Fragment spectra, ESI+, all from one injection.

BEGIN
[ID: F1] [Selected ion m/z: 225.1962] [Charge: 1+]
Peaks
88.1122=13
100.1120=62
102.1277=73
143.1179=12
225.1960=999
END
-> [M+H]+ of C13H24N2O: Dicyclohexylurea, O=C(NC1CCCCC1)NC1CCCCC1. Retention 1152 s. Energy setting: 21.
Ranked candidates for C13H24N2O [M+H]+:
Dicyclohexylurea, O=C(NC1CCCCC1)NC1CCCCC1, p=0.92
something else, p=0.08
Assigned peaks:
88.1122: C5H14N+
100.1120: C6H14N+ (piece *NC1CCCCC1)
102.1277: C6H16N+
143.1179: C7H15N2O+ (piece *NC(=O)NC1CCCCC1)
225.1960: C13H25N2O+ (precursor)

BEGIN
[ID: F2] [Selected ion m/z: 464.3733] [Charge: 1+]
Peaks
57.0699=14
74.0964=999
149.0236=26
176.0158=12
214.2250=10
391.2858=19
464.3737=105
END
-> Tentative composition C28H50NO4+. Retention 1177 s. Energy setting: 21.
Assigned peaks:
74.0964: C4H12N+
464.3737: C28H50NO4+ (precursor)

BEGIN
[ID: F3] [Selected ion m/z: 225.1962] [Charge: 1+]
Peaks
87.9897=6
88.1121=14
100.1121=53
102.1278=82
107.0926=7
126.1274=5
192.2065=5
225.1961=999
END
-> [M+H]+ of C13H24N2O: Dicyclohexylurea, O=C(NC1CCCCC1)NC1CCCCC1. Retention 1178 s. Energy setting: 21.
Ranked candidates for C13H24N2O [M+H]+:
Dicyclohexylurea, O=C(NC1CCCCC1)NC1CCCCC1, p=0.91
something else, p=0.09
Assigned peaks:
88.1121: C5H14N+
100.1121: C6H14N+ (piece *NC1CCCCC1)
102.1278: C6H16N+
126.1274: C8H16N+
225.1961: C13H25N2O+ (precursor)

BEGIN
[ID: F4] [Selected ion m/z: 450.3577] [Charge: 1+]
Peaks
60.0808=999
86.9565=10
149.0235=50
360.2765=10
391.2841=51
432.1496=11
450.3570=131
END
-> The ion is C27H48NO4+. Retention 1163 s. Energy setting: 21.
Assigned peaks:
60.0808: C3H10N+
149.0235: C8H5O3+
391.2841: C24H39O4+
450.3570: C27H48NO4+ (precursor)

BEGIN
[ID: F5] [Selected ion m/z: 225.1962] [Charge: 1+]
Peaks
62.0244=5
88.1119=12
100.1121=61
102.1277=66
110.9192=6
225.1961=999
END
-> [M+H]+ of C13H24N2O: Dicyclohexylurea, O=C(NC1CCCCC1)NC1CCCCC1. Likely class: Organic carbonic acids and derivatives. Retention 1169 s. Energy setting: 21.
Ranked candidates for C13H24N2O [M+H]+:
Dicyclohexylurea, O=C(NC1CCCCC1)NC1CCCCC1, p=0.92
something else, p=0.08
Assigned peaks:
88.1119: C5H14N+
100.1121: C6H14N+ (piece *NC1CCCCC1)
102.1277: C6H16N+
225.1961: C13H25N2O+ (precursor)

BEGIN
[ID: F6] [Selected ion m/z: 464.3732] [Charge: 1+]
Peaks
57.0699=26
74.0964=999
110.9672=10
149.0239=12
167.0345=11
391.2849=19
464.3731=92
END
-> Tentative composition C28H50NO4+. Retention 1169 s. Energy setting: 21.
Assigned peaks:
74.0964: C4H12N+
464.3731: C28H50NO4+ (precursor)

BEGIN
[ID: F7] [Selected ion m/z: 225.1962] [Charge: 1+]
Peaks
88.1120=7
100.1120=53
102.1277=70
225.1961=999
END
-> [M+H]+ of C13H24N2O: Dicyclohexylurea, O=C(NC1CCCCC1)NC1CCCCC1. Retention 1161 s. Energy setting: 21.
Ranked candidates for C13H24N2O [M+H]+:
Dicyclohexylurea, O=C(NC1CCCCC1)NC1CCCCC1, p=0.92
something else, p=0.08
Assigned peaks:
88.1120: C5H14N+
100.1120: C6H14N+ (piece *NC1CCCCC1)
102.1277: C6H16N+
225.1961: C13H25N2O+ (precursor)

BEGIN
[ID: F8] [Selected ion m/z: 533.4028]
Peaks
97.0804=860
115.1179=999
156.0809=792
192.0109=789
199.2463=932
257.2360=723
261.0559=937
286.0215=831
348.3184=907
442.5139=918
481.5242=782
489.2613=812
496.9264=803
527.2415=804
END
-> Unassigned. Retention 1164 s. Energy setting: 21.

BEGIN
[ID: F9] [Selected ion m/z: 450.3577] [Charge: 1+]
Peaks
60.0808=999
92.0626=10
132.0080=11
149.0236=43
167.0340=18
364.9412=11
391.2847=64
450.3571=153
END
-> The ion is C27H48NO4+. Retention 1154 s. Energy setting: 21.
Assigned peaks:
60.0808: C3H10N+
149.0236: C8H5O3+
391.2847: C24H39O4+
450.3571: C27H48NO4+ (precursor)

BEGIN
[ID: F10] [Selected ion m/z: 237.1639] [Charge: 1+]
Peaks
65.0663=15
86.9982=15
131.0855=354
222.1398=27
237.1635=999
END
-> The ion is C18H21+. Retention 1152 s. Energy setting: 21.
Ranked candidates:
1,1-bis(3,5-dimethylphenyl)ethanol, Cc1cc(C)cc(C(C)(O)c2cc(C)cc(C)c2)c1 as [M+H-H2O]+, p=0.08
1-[1-(3,5-dimethylphenyl)ethenyl]-3,5-dimethylbenzene, C=C(c1cc(C)cc(C)c1)c1cc(C)cc(C)c1 as [M+H]+, p=0.03
something else, p=0.89
Assigned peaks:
131.0855: C10H11+
237.1635: C18H21+ (precursor)

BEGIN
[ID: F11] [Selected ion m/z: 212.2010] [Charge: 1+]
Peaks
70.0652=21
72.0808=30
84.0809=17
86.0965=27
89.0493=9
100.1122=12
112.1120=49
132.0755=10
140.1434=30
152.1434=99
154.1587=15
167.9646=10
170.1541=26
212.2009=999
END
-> The ion is C13H26NO+. Retention 1155 s. Energy setting: 21.
Assigned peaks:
70.0652: C4H8N+
72.0808: C4H10N+
84.0809: C5H10N+
86.0965: C5H12N+
100.1122: C6H14N+
112.1120: C7H14N+
140.1434: C9H18N+
152.1434: C10H18N+
154.1587: C10H20N+
170.1541: C10H20NO+
212.2009: C13H26NO+ (precursor)

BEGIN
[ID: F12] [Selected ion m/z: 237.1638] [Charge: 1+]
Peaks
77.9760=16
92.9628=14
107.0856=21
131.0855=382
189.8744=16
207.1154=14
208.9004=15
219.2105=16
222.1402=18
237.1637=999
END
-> The ion is C18H21+. Retention 1177 s. Energy setting: 21.
Ranked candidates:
1,1-bis(3,5-dimethylphenyl)ethanol, Cc1cc(C)cc(C(C)(O)c2cc(C)cc(C)c2)c1 as [M+H-H2O]+, p=0.08
4-[1-(3,4-dimethylphenyl)ethenyl]-1,2-dimethylbenzene, C=C(c1ccc(C)c(C)c1)c1ccc(C)c(C)c1 as [M+H]+, p=0.05
1-[1-(3,5-dimethylphenyl)ethenyl]-3,5-dimethylbenzene, C=C(c1cc(C)cc(C)c1)c1cc(C)cc(C)c1 as [M+H]+, p=0.04
1,1-bis(2,5-dimethylphenyl)ethanol, Cc1ccc(C)c(C(C)(O)c2cc(C)ccc2C)c1 as [M+H-H2O]+, p=0.03
something else, p=0.80
Assigned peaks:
107.0856: C8H11+
131.0855: C10H11+
237.1637: C18H21+ (precursor)

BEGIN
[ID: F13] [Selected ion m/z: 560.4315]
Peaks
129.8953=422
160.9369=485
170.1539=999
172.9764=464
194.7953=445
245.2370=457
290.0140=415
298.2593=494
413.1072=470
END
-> No confident match or formula. Retention 1176 s. Energy setting: 21.

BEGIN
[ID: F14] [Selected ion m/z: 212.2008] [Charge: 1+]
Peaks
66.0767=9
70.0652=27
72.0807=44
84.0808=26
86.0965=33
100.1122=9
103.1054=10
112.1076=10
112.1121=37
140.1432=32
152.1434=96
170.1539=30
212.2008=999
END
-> The ion is C13H26NO+. Retention 1164 s. Energy setting: 21.
Assigned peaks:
70.0652: C4H8N+
72.0807: C4H10N+
84.0808: C5H10N+
86.0965: C5H12N+
100.1122: C6H14N+
112.1121: C7H14N+
140.1432: C9H18N+
152.1434: C10H18N+
170.1539: C10H20NO+
212.2008: C13H26NO+ (precursor)

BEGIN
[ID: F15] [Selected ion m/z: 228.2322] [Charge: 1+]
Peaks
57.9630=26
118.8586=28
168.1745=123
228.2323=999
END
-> The ion is C14H30NO+. Retention 1174 s. Energy setting: 21.
Assigned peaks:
168.1745: C11H22N+
228.2323: C14H30NO+ (precursor)

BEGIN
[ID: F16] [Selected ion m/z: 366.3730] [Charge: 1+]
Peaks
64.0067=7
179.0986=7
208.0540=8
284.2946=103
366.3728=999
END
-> The ion is C24H48NO+. Retention 1170 s. Energy setting: 21.
Ranked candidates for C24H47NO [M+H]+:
N-cyclohexyloctadecanamide, CCCCCCCCCCCCCCCCCC(=O)NC1CCCCC1, p=0.14
something else, p=0.86
Assigned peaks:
284.2946: C18H38NO+
366.3728: C24H48NO+ (precursor)

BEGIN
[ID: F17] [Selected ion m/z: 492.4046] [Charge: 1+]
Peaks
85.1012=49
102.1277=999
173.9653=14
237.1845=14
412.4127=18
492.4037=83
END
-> Tentative composition C30H54NO4+. Retention 1172 s. Energy setting: 21.
Assigned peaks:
85.1012: C6H13+
102.1277: C6H16N+
492.4037: C30H54NO4+ (precursor)

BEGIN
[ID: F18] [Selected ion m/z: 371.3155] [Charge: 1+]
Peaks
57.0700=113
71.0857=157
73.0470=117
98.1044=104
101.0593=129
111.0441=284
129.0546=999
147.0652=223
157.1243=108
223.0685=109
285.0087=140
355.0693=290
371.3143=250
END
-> [M+H]+ of C22H42O4. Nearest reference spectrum Di(2-ethylhexyl) adipate, CCCCC(CC)COC(=O)CCCCC(=O)OCC(CC)CCCC; the fit is partial, so an isomer is as likely. Retention 1153 s. Energy setting: 21.
Assigned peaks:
57.0700: C4H9+
71.0857: C5H11+
101.0593: C5H9O2+
111.0441: C6H7O2+
129.0546: C6H9O3+
147.0652: C6H11O4+
371.3143: C22H43O4+ (precursor)

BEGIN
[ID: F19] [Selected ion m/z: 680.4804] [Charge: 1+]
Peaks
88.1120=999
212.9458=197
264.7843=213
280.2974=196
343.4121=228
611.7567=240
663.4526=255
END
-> The ion is C42H67NO4P+. This ion alone may not settle the call. Retention 1152 s. Energy setting: 21.
Assigned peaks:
663.4526: C42H64O4P+

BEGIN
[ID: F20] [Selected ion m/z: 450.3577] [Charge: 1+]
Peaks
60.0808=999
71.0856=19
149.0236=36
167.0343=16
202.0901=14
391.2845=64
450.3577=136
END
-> The ion is C27H48NO4+. Retention 1171 s. Energy setting: 21.
Assigned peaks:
60.0808: C3H10N+
391.2845: C24H39O4+
450.3577: C27H48NO4+ (precursor)

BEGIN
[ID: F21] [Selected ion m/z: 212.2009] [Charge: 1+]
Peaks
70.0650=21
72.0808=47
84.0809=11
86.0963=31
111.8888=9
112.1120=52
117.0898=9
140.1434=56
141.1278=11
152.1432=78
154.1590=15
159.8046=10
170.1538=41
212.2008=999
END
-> The ion is C13H26NO+. Retention 1172 s. Energy setting: 21.
Assigned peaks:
70.0650: C4H8N+
72.0808: C4H10N+
84.0809: C5H10N+
86.0963: C5H12N+
112.1120: C7H14N+
140.1434: C9H18N+
141.1278: C9H17O+
152.1432: C10H18N+
154.1590: C10H20N+
170.1538: C10H20NO+
212.2008: C13H26NO+ (precursor)

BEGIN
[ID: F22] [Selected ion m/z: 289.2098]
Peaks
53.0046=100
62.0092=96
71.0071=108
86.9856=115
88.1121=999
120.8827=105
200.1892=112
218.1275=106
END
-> Unknown. Retention 1157 s. Energy setting: 21.

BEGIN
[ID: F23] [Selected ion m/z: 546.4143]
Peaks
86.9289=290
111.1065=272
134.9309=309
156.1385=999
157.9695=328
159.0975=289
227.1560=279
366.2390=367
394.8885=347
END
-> No confident match or formula. Retention 1155 s. Energy setting: 21.

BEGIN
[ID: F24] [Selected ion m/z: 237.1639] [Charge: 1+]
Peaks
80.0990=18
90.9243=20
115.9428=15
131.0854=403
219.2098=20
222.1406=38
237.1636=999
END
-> The ion is C18H21+. Retention 1162 s. Energy setting: 21.
Assigned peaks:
131.0854: C10H11+
237.1636: C18H21+ (precursor)

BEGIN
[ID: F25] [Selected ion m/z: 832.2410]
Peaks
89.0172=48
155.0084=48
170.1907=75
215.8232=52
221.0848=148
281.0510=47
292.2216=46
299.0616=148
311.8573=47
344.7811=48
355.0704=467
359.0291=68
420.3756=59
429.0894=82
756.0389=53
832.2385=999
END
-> Unassigned. Retention 1163 s. Energy setting: 21.

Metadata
Species: Homo sapiens; human cytomegalovirus
Mass spectrometer: Thermo Orbitrap Exploris 240
Preparation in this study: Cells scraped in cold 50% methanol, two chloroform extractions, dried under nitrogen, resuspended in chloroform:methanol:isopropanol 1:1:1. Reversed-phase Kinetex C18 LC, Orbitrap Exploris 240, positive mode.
Method: positive mode, reversed phase C18
Strain: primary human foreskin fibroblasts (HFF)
Material: cultured primary fibroblast cells
Dose: 100 ug/mL
Time: 72 hours post infection
Treatment: HCMV infection with phosphonoacetic acid
Data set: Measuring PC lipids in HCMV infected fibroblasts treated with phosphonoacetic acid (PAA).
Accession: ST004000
